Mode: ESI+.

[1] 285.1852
strong (>30%): 95.086 [C7H11+] 119.086 [C9H11+] 157.101 [C12H13+] 285.186 [C19H25O2+ (precursor)]
medium (5-30%): 81.070 [C6H9+] 93.070 [C7H9+] 105.070 [C8H9+] 107.086 [C8H11+] 133.101 143.086 [C11H11+] 145.101 171.117 [C13H15+] 183.117 [C14H15+] 197.133 [C15H17+]
Assignment: The ion is C19H25O2+. (p = 1.00). Observed at 8.5 min.

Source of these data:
Source given for the study: environmental samples
Instrument: Q Exactive
Study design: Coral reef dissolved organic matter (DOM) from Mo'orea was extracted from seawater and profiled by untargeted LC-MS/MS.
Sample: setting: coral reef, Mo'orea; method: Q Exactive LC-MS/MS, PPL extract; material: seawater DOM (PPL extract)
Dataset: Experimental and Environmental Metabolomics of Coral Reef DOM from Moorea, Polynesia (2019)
